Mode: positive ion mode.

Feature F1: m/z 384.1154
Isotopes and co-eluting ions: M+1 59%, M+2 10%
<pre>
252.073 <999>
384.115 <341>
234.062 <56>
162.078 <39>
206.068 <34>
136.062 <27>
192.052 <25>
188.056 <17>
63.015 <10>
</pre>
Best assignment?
C14H17N5O8, seen as [M+H]+. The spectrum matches S-N6-succinyladenosine, O=C(O)CC(Nc1ncnc2c1ncn2C1OC(CO)C(O)C1O)C(=O)O (MSI level 2). No standard was run, so an isomer is possible. Compound class: Nucleosides, nucleotides, and analogues > Purine nucleosides. Retention time: 463 s. Energy setting: 30.
Assigned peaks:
  136.062 = C5H6N5+ protonated adenine
  162.078 = C7H8N5+
  192.052 = C7H6N5O2+
  206.068 = C8H8N5O2+
  234.062 = C9H8N5O3+
  252.073 = C9H10N5O4+ (piece *n1cnc2c(NC(CC(=O)O)C(=O)O)ncnc21)
  384.115 = precursor

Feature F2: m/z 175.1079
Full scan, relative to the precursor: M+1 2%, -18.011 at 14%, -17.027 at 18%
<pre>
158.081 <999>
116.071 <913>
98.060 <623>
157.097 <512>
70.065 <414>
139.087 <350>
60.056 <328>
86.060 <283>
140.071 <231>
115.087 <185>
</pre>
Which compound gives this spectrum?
Likely formula C7H14N2O3 ([M+H]+, ion C7H15N2O3+). Class: Carboxylic acids and derivatives. Retention time: 463 s. Energy setting: 30.
Assigned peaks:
  70.065 = C4H8N+
  86.060 = C4H8NO+ loss of C3H7NO2
  98.060 = C5H8NO+ loss of C2H7NO2
  115.087 = C5H11N2O+ loss of C2H4O2
  116.071 = C5H10NO2+ loss of C2H5NO
  139.087 = C7H11N2O+ loss of 2 H2O
  140.071 = C7H10NO2+ loss of H2O + NH3
  157.097 = C7H13N2O2+ loss of H2O
  158.081 = C7H12NO3+ loss of NH3

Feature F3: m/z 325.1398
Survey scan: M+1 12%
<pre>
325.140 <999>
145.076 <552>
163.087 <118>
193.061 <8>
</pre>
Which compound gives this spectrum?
Likely formula C15H20N2O6 ([M+H]+, ion C15H21N2O6+). Retention time: 463 s. Energy setting: 30.
Assigned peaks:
  145.076 = C9H9N2+
  163.087 = C9H11N2O+
  325.140 = precursor

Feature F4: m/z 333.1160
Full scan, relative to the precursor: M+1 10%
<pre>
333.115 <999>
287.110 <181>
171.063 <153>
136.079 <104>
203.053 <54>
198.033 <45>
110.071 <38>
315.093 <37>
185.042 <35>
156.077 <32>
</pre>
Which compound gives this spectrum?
Likely formula C12H22O9 ([M+Na]+, ion C12H22NaO9+). Retention time: 464 s. Energy setting: 30.
Assigned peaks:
  171.063 = C6H12NaO4+
  185.042 = C6H10NaO5+
  203.053 = C6H12NaO6+
  287.110 = C11H20NaO7+ loss of CH2O2
  333.115 = precursor

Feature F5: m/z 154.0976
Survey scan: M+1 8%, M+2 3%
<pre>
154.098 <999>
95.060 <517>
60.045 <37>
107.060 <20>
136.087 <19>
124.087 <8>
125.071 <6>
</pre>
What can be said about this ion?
Likely formula C7H11N3O ([M+H]+, ion C7H12N3O+). Retention time: 464 s. Energy setting: 30.
Chance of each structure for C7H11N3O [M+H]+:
  4,5,6,7-tetrahydro-3H-imidazo[4,5-c]pyridin-6-ylmethanol, OCC1Cc2nc[nH]c2CN1, p=38%
  OCN1CCc2nc[nH]c2C1 (in silico), p=7%
  none of these, p=55%
Assigned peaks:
  60.045 = C2H6NO+ loss of C5H6N2
  95.060 = C5H7N2+ loss of C2H5NO
  154.098 = precursor

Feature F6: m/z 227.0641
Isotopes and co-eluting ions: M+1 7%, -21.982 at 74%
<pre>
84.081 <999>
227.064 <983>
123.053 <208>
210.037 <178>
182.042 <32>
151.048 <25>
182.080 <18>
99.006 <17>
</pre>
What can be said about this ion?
Likely formula C7H12N2O5 ([M+Na]+, ion C7H12N2NaO5+). Class: Carboxylic acids and derivatives. Retention time: 465 s. Energy setting: 30.
Chance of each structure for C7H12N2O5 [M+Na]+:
  5-amino-2-[(2-hydroxyacetyl)amino]-5-oxopentanoic acid, NC(=O)CCC(NC(=O)CO)C(=O)O (in silico), p=19%
  none of these, p=81%
Assigned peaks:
  84.081 = C5H10N+
  123.053 = C4H8N2NaO+
  210.037 = C7H9NNaO5+ loss of NH3
  227.064 = precursor

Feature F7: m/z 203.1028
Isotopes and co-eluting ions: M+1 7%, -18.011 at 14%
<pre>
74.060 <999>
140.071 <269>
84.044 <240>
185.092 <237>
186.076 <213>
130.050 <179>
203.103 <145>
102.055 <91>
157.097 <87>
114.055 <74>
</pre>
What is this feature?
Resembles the [M+H]+ spectrum of Glutamylglycine (NC(CCC(=O)NCC(=O)O)C(=O)O, m/z 205.0819); the precursor differs by +CH2 -O. Formula C8H14N2O4, [M+H]+. Treat the relationship as a lead only. Retention time: 466 s. Energy setting: 30.
Assigned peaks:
  74.060 = C3H8NO+
  84.044 = C4H6NO+
  102.055 = C4H8NO2+
  114.055 = C5H8NO2+ loss of C3H7NO2
  130.050 = C5H8NO3+ loss of C3H7NO
  140.071 = C7H10NO2+ loss of CH5NO2
  157.097 = C7H13N2O2+ loss of CH2O2
  186.076 = C8H12NO4+ loss of NH3
  203.103 = precursor

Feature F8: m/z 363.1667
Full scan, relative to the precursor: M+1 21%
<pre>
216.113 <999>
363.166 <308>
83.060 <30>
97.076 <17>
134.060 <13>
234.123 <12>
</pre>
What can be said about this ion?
Likely formula C17H22N4O5 ([M+H]+, ion C17H23N4O5+). Class: Carboxylic acids and derivatives. Retention time: 466 s. Energy setting: 30.
Assigned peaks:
  216.113 = C12H14N3O+
  363.166 = precursor

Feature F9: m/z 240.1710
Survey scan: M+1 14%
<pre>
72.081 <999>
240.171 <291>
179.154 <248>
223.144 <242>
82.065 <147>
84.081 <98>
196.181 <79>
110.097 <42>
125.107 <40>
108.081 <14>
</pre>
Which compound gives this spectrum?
Likely formula C12H21N3O2 ([M+H]+, ion C12H22N3O2+). Class: Pyrroles. Retention time: 466 s. Energy setting: 30.
Chance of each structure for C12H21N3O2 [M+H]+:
  NCCCCNCCCn1cccc1C(=O)O (in silico), p=14%
  none of these, p=86%
Assigned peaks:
  72.081 = C4H10N+
  82.065 = C5H8N+
  84.081 = C5H10N+
  110.097 = C7H12N+
  125.107 = C7H13N2+
  179.154 = C11H19N2+ loss of CH3NO2
  196.181 = C11H22N3+ loss of CO2
  223.144 = C12H19N2O2+ loss of NH3
  240.171 = precursor

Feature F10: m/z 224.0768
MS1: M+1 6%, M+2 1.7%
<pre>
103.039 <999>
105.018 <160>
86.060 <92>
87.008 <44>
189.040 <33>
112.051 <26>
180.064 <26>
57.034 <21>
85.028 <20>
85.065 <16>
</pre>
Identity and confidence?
Ion formula C7H14NO7+; adduct and structure open. Retention time: 467 s. Energy setting: 30.
Assigned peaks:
  87.008 = C3H3O3+
  103.039 = C4H7O3+
  105.018 = C3H5O4+

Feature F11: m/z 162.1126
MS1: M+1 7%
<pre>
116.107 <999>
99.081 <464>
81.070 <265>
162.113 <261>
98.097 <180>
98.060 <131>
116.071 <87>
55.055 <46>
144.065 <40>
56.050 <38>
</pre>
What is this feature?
Ion formula C7H16NO3+; adduct and structure open. Class: Carboxylic acids and derivatives. Retention time: 467 s. Energy setting: 30.
Assigned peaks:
  55.055 = C4H7+
  81.070 = C6H9+ loss of CH7NO3
  98.060 = C5H8NO+ loss of C2H8O2
  98.097 = C6H12N+ loss of CH2O2 + H2O
  99.081 = C6H11O+ loss of CH5NO2
  116.071 = C5H10NO2+ loss of C2H6O
  116.107 = C6H14NO+ loss of CH2O2
  162.113 = precursor

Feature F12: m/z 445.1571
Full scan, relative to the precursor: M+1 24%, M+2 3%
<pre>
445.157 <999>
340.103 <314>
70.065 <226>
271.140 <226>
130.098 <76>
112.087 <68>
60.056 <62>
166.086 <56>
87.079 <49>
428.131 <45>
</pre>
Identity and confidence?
Ion formula probably C17H25N4O10+. Class: Carboxylic acids and derivatives. Retention time: 469 s. Energy setting: 30.
Assigned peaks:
  70.065 = C4H8N+
  112.087 = C5H10N3+
  130.098 = C5H12N3O+
  166.086 = C9H12NO2+
  271.140 = C11H19N4O4+
  340.103 = C15H18NO8+
  428.131 = C17H22N3O10+ loss of NH3
  445.157 = precursor

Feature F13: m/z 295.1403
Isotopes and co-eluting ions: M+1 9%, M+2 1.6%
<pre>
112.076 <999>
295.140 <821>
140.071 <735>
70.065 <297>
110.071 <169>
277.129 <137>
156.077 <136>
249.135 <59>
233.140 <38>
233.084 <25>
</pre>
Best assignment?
Likely formula C13H18N4O4 ([M+H]+, ion C13H19N4O4+). Class: Carboxylic acids and derivatives. Retention time: 470 s. Energy setting: 30.
Chance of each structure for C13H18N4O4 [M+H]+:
  CC(=O)N1CCCC1C(=O)NC(Cc1cnc[nH]1)C(=O)O (in silico), p=22%
  none of these, p=78%
Assigned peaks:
  70.065 = C4H8N+
  110.071 = C5H8N3+
  112.076 = C6H10NO+
  140.071 = C7H10NO2+
  156.077 = C6H10N3O2+
  249.135 = C12H17N4O2+ loss of CH2O2
  277.129 = C13H17N4O3+ loss of H2O
  295.140 = precursor

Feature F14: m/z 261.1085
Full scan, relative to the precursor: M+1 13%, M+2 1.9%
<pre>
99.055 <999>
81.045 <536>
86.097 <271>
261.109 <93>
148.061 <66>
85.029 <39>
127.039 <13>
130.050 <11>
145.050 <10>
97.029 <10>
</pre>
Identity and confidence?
Likely formula C10H16N2O6 ([M+H]+, ion C10H17N2O6+). Class: Organooxygen compounds. Retention time: 470 s. Energy setting: 30.
Chance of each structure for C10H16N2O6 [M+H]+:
  OCC1OC(OCc2cnc[nH]2)C(O)C(O)C1O (in silico), p=20%
  none of these, p=80%
Assigned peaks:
  81.045 = C4H5N2+
  86.097 = C5H12N+
  99.055 = C4H7N2O+
  148.061 = C5H10NO4+
  261.109 = precursor

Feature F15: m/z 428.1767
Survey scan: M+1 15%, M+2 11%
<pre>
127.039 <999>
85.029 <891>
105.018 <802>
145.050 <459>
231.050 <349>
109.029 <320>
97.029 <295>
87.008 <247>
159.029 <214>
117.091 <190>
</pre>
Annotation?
Likely formula C16H26O12 ([M+NH4]+, ion C16H30NO12+). Retention time: 471 s. Energy setting: 30.
Assigned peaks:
  85.029 = C4H5O2+
  87.008 = C3H3O3+
  97.029 = C5H5O2+
  105.018 = C3H5O4+
  109.029 = C6H5O2+
  117.091 = C6H13O2+
  127.039 = C6H7O3+
  145.050 = C6H9O4+
  159.029 = C6H7O5+
  231.050 = C9H11O7+

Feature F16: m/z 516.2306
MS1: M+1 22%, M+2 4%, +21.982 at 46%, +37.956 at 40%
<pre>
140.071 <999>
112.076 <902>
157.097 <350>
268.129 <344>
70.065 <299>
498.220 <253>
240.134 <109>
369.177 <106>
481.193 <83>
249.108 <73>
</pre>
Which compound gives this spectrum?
Likely formula C21H33N5O10 ([M+H]+, ion C21H34N5O10+). Class: Polypeptides. Retention time: 471 s. Energy setting: 30.
Chance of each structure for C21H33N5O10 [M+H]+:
  CC(=O)N1CCCC1C(=O)NC(CCC(N)=O)C(=O)NC(C(=O)NC(CCC(=O)O)C(=O)O)C(C)O (in silico), p=19%
  none of these, p=81%
Assigned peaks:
  70.065 = C4H8N+
  112.076 = C6H10NO+
  140.071 = C7H10NO2+
  157.097 = C7H13N2O2+
  240.134 = C11H18N3O3+
  249.108 = C9H17N2O6+
  268.129 = C12H18N3O4+
  481.193 = C21H29N4O9+ loss of H2O + NH3
  498.220 = C21H32N5O9+ loss of H2O

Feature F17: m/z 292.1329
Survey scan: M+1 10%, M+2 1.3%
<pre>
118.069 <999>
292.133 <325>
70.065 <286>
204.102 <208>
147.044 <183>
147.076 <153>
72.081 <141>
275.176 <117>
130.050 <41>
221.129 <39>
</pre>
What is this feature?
Likely formula C11H21N3O4S ([M+H]+, ion C11H22N3O4S+). Class: Carboxylic acids and derivatives. Retention time: 471 s. Energy setting: 30.
Chance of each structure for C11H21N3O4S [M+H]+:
  CNC(CCSC)C(=O)NC(CCC(N)=O)C(=O)O (in silico), p=22%
  none of these, p=78%
Assigned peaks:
  70.065 = C4H8N+
  72.081 = C4H10N+
  118.069 = C5H12NS+
  130.050 = C5H8NO3+
  147.044 = C9H7O2+
  147.076 = C5H11N2O3+
  292.133 = precursor

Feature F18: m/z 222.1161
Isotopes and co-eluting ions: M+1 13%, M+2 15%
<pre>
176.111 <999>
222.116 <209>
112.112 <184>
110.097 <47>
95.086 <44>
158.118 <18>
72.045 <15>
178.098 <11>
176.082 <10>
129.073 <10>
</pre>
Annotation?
Likely formula C9H19NO3S ([M+H]+, ion C9H20NO3S+). Class: Carboxylic acids and derivatives. Retention time: 472 s. Energy setting: 30.
Chance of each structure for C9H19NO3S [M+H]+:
  CS(=O)CCCCCCC(N)C(=O)O (in silico), p=10%
  N-hydroxytetrahomomethionine, CSCCCCCCC(NO)C(=O)O, p=4%
  none of these, p=86%
Assigned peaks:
  95.086 = C7H11+
  110.097 = C7H12N+
  112.112 = C7H14N+
  176.111 = C8H18NOS+ loss of CH2O2
  222.116 = precursor

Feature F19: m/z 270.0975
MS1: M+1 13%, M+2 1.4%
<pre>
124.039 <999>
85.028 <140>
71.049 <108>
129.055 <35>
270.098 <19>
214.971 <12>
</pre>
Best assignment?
Ion formula C12H16NO6+; adduct and structure open. Retention time: 472 s. Energy setting: 30.
Chance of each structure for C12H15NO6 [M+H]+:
  CC1OC([n+]2cccc(C(=O)[O-])c2)C(O)C(O)C1O (in silico), p=14%
  CC1OC(OC(=O)c2cccnc2)C(O)C(O)C1O, p=7%
  none of these, p=79%
Assigned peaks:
  71.049 = C4H7O+
  85.028 = C4H5O2+
  124.039 = C6H6NO2+
  270.098 = precursor

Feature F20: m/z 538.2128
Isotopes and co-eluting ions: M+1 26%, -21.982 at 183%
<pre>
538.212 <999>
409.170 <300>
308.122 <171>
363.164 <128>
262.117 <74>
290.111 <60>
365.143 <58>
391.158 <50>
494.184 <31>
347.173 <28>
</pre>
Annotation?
Likely formula C21H33N5O10 ([M+Na]+, ion C21H33N5NaO10+). Class: Polypeptides. This ion alone may not settle the call. Retention time: 472 s. Energy setting: 30.
Assigned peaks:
  262.117 = C11H17N3NaO3+
  290.111 = C12H17N3NaO4+
  308.122 = C12H19N3NaO5+
  391.158 = C15H28NaO10+
  409.170 = C16H26N4NaO7+
  538.212 = precursor

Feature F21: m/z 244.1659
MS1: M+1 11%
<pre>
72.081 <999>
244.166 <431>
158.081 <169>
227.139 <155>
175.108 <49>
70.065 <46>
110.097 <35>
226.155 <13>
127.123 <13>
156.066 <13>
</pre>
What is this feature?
Ion formula probably C11H22N3O3+. Retention time: 472 s. Energy setting: 30.
Assigned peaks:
  70.065 = C4H8N+
  72.081 = C4H10N+
  158.081 = C7H12NO3+ loss of C4H10N2
  175.108 = C7H15N2O3+ loss of C4H7N
  227.139 = C11H19N2O3+ loss of NH3
  244.166 = precursor

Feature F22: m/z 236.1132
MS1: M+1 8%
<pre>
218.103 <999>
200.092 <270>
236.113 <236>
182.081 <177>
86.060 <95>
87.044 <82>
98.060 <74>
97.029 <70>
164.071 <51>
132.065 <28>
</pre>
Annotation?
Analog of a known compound (CC(CO)NC(C=O)C(O)C(O)C(O)CO); mass difference -2.0157, -H2. Ion C9H18NO6+, neutral C9H17NO6. Most simply two fewer hydrogens (one more ring or double bond), position undetermined. The formula is firmer than the structure. Retention time: 473 s. Energy setting: 30.
Assigned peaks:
  86.060 = C4H8NO+
  97.029 = C5H5O2+
  98.060 = C5H8NO+
  164.071 = C9H10NO2+ loss of H8O4
  182.081 = C9H12NO3+ loss of 3 H2O
  200.092 = C9H14NO4+ loss of 2 H2O
  218.103 = C9H16NO5+ loss of H2O
  236.113 = precursor

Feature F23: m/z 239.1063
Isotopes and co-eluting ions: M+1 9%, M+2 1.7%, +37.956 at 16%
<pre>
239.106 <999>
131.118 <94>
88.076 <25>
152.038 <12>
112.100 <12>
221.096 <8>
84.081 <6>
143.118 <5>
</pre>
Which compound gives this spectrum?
C8H18N2O4S, [M+H]+: 4-(2-Hydroxyethyl)-1-piperazineethanesulfonic acid or an isomer (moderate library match). O=S(=O)([O-])CCN1CC[NH+](CCO)CC1. (Organoheterocyclic compounds / Diazinanes). Retention time: 473 s. Energy setting: 30.
Assigned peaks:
  84.081 = C5H10N+
  88.076 = C4H10NO+
  131.118 = C6H15N2O+
  143.118 = C7H15N2O+ loss of CH4O3S
  152.038 = C4H10NO3S+ loss of C4H9NO
  221.096 = C8H17N2O3S+ loss of H2O
  239.106 = precursor

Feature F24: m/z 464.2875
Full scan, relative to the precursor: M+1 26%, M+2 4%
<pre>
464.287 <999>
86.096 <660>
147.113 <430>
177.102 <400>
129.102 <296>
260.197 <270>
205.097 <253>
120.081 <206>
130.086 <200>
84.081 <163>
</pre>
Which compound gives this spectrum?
Likely formula C23H37N5O5 ([M+H]+, ion C23H38N5O5+). Class: Polypeptides. Retention time: 473 s. Energy setting: 30.
Chance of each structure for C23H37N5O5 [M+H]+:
  CC(C)CC(NC(=O)C(Cc1ccccc1)NC(=O)CN)C(=O)NC(CCCCN)C(=O)O (in silico), p=19%
  none of these, p=81%
Assigned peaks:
  84.081 = C5H10N+
  86.096 = C5H12N+
  120.081 = C8H10N+
  129.102 = C6H13N2O+
  130.086 = C6H12NO2+
  147.113 = C6H15N2O2+
  177.102 = C10H13N2O+
  205.097 = C11H13N2O2+
  260.197 = C12H26N3O3+
  464.287 = precursor

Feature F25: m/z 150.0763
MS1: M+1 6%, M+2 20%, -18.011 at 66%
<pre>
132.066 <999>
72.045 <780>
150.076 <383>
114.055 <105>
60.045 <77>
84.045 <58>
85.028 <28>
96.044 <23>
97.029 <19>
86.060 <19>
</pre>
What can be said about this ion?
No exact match. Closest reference: Glucosamine, NC1C(O)OC(CO)C(O)C1O ([M+H]+ 180.0866), shifted by -30.0106 (-CH2O). So [M+H]+ of C5H11NO4. The scaffold is a hypothesis. Retention time: 473 s. Energy setting: 30.
Assigned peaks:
  60.045 = C2H6NO+ loss of C3H6O3
  72.045 = C3H6NO+ loss of C2H6O3
  84.045 = C4H6NO+ loss of CH6O3
  85.028 = C4H5O2+ loss of CH7NO2
  86.060 = C4H8NO+ loss of CH2O2 + H2O
  96.044 = C5H6NO+ loss of 3 H2O
  97.029 = C5H5O2+ loss of 2 H2O + NH3
  114.055 = C5H8NO2+ loss of 2 H2O
  132.066 = C5H10NO3+ loss of H2O
  150.076 = precursor

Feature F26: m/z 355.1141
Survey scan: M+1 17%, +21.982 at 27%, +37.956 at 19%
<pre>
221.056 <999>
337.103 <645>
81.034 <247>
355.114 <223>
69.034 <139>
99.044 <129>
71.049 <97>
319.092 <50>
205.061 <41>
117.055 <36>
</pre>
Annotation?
Likely formula C15H18N2O8 ([M+H]+, ion C15H19N2O8+). Retention time: 473 s. Energy setting: 30.
Assigned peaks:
  69.034 = C4H5O+
  71.049 = C4H7O+
  81.034 = C5H5O+
  99.044 = C5H7O2+
  205.061 = C10H9N2O3+
  221.056 = C10H9N2O4+
  319.092 = C15H15N2O6+ loss of 2 H2O
  337.103 = C15H17N2O7+ loss of H2O
  355.114 = precursor

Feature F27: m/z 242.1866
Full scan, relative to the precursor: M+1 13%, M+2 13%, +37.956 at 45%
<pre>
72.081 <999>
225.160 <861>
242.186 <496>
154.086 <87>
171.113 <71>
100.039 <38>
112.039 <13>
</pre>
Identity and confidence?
Likely formula C12H23N3O2 ([M+H]+, ion C12H24N3O2+). Retention time: 474 s. Energy setting: 30.
Assigned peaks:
  72.081 = C4H10N+
  154.086 = C8H12NO2+ loss of C4H12N2
  171.113 = C8H15N2O2+ loss of C4H9N
  225.160 = C12H21N2O2+ loss of NH3
  242.186 = precursor

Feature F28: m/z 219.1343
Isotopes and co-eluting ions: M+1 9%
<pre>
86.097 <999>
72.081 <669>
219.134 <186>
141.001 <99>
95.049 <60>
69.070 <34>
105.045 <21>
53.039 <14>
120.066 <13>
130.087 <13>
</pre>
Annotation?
Ion formula C9H19N2O4+; adduct and structure open. Class: Carboxylic acids and derivatives. Retention time: 474 s. Energy setting: 30.
Assigned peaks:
  72.081 = C4H10N+
  86.097 = C5H12N+
  95.049 = C6H7O+
  219.134 = precursor

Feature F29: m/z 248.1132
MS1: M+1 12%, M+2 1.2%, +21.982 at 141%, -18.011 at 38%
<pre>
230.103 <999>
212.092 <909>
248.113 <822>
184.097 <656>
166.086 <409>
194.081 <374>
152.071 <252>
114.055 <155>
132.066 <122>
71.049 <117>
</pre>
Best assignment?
Likely formula C10H17NO6 ([M+H]+, ion C10H18NO6+). Retention time: 475 s. Energy setting: 30.
Assigned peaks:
  71.049 = C4H7O+
  114.055 = C5H8NO2+
  132.066 = C5H10NO3+
  152.071 = C8H10NO2+ loss of C2H8O4
  166.086 = C9H12NO2+ loss of CH6O4
  184.097 = C9H14NO3+ loss of CH2O2 + H2O
  194.081 = C10H12NO3+ loss of 3 H2O
  212.092 = C10H14NO4+ loss of 2 H2O
  230.103 = C10H16NO5+ loss of H2O
  248.113 = precursor

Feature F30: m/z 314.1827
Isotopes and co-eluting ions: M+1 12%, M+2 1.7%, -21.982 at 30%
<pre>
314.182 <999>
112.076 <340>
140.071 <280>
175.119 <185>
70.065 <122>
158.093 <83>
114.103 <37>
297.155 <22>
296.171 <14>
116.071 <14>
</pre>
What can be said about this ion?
Likely formula C13H23N5O4 ([M+H]+, ion C13H24N5O4+). Retention time: 476 s. Energy setting: 30.
Assigned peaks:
  70.065 = C4H8N+
  112.076 = C6H10NO+
  114.103 = C5H12N3+
  140.071 = C7H10NO2+
  158.093 = C6H12N3O2+
  175.119 = C6H15N4O2+
  296.171 = C13H22N5O3+ loss of H2O
  297.155 = C13H21N4O4+ loss of NH3
  314.182 = precursor

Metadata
Organism or sample type: Arabidopsis thaliana
Acquired on: Thermo Q Exactive HF hybrid Orbitrap
Sample: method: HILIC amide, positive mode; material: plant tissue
Data set: Arabidopsis Nit1 knockout metabolomics
